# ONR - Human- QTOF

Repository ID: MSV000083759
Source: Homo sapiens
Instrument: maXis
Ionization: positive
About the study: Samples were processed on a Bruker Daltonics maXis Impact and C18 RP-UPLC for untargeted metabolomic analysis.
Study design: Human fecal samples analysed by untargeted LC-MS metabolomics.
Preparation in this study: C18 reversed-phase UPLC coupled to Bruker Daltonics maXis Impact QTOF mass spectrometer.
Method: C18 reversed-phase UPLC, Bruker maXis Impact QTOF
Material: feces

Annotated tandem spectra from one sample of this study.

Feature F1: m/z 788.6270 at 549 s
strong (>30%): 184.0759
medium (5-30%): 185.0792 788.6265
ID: Likely formula C44H86NO8P ([M+H]+, ion C44H87NO8P+). Class: Glycerophospholipids.

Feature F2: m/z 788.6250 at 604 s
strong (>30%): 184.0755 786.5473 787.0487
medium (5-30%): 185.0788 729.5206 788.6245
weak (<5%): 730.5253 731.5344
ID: [M+H]+ of PC 36:1, C44H86NO8P (rule-based lipid annotation).

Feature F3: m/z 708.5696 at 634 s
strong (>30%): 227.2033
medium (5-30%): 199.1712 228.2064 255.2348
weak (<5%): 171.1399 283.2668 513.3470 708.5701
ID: Likely formula C38H74O10 ([M+NH4]+, ion C38H78NO10+). Class: Glycerolipids.
Structure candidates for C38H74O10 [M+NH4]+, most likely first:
  CCCCCCCCCCCC(=O)OCCOCCOCCOCCOCCOCCOCCOC(=O)CCCCCCCCCCC (48%)
  none of these (52%)

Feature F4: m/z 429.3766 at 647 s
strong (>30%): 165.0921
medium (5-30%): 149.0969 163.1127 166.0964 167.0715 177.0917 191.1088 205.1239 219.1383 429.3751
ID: Assigned ions: 165.0921 C10H13O2+, 163.1127 C11H15O+. The ion is C29H49O2+. Class: Prenol lipids.
Structure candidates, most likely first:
  Cc1c(C)c2c(c(C)c1O)C=CC(C)(CCCC(C)CCCC(C)CCCC(C)C)O2 as [M+H]+ (12%)
  Tocopherylquinone, CC1=C(C)C(=O)C(CCC(C)(O)CCCC(C)CCCC(C)CCCC(C)C)=C(C)C1=O as [M+H-H2O]+ (9%)
  Cc1c(C)c2c(c(C)c1O)CCC(C)(CCCC(C)CCCC(C)CCCC(C)(C)O)O2 as [M+H-H2O]+ (4%)
  13-hydroxy-alpha-tocopherol, Cc1c(C)c2c(c(C)c1O)CCC(C)(CCCC(C)CCCC(C)CCCC(C)CO)O2 as [M+H-H2O]+ (3%)
  none of these (72%)

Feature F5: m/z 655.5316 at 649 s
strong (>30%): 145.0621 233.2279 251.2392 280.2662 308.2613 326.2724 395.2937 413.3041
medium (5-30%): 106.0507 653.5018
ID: Peaks explained: 308.2613 C19H34NO2+, 280.2662 C18H34NO+, 251.2392 C17H31O+, 145.0621 C5H9N2O3+. Likely formula C37H70N2O7 ([M+H]+, ion C37H71N2O7+). Class: Carboxylic acids and derivatives.
Structure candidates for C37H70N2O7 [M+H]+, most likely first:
  CC(C)CCCCCCCCCCCC(=O)OC(CCCCCCCCCCCC(C)C)CC(=O)NCC(=O)NC(CO)C(=O)O (49%)
  NAGlySer 15:0/17:0, CCCCCCCCCCCCCCC(=O)OC(CCCCCCCC)CCCCCCCC(=O)NCC(=O)NC(CO)C(=O)O (5%)
  none of these (46%)

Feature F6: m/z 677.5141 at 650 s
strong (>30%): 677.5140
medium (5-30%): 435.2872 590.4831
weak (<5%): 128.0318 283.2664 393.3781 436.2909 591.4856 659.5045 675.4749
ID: Peaks explained: 659.5045 C37H68N2NaO6+, 435.2872 C22H40N2NaO5+, 283.2664 C18H35O2+, 128.0318 C3H7NNaO3+. Likely formula C37H70N2O7 ([M+Na]+, ion C37H70N2NaO7+). Class: Carboxylic acids and derivatives.
Structure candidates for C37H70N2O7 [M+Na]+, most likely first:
  CC(C)CCCCCCCCCCCC(=O)OC(CCCCCCCCCCCC(C)C)CC(=O)NCC(=O)NC(CO)C(=O)O (48%)
  NAGlySer 15:0/17:0, CCCCCCCCCCCCCCC(=O)OC(CCCCCCCC)CCCCCCCC(=O)NCC(=O)NC(CO)C(=O)O (7%)
  CCCC(C)CCCCCCCCCC(CC(=O)NCC(=O)NC(CO)C(=O)O)OC(=O)CCCCCCCCCCCC(C)C (5%)
  none of these (40%)

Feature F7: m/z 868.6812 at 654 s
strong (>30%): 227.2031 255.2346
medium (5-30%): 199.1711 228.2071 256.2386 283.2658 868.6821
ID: Likely formula C46H90O13 ([M+NH4]+, ion C46H94NO13+). Class: Glycerolipids.
Structure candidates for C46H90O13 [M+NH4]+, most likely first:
  CCCCCCCCCCCCCC(=O)OCCOCCOCCOCCOCCOCCOCCOCCOCCOCCOC(=O)CCCCCCCCCCC (in silico) (22%)
  none of these (78%)

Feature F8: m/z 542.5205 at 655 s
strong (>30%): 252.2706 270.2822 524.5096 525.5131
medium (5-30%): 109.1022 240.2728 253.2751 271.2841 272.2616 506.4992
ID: Assigned ions: 524.5096 C33H66NO3+, 272.2616 C16H34NO2+, 270.2822 C17H36NO+, 252.2706 C17H34N+. Likely formula C33H67NO4 ([M+H]+, ion C33H68NO4+). Class: Sphingolipids.

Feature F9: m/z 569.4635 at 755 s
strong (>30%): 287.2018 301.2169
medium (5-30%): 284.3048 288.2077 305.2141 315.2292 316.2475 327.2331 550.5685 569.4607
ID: Unassigned.

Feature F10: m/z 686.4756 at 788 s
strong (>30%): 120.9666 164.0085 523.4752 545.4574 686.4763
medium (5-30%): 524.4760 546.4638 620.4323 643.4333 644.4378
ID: Fragment formulas: 643.4333 C33H65NaO8P+, 546.4638 C31H65NO4P+, 545.4574 C33H62NaO4+, 164.0085 C2H8NNaO4P+. Likely formula C35H70NO8P ([M+Na]+, ion C35H70NNaO8P+). Class: Glycerophospholipids.

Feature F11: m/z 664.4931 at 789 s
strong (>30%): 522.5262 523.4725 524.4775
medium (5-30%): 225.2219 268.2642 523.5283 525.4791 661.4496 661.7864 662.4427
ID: phosphatidylethanolamine; PE 30:0; C35H70NO8P; [M+H]+.

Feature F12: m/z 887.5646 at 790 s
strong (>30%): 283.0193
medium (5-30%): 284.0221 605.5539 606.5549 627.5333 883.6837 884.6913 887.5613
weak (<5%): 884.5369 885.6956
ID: Likely formula C45H85O13P ([M+Na]+, ion C45H85NaO13P+). Class: Glycerophospholipids.
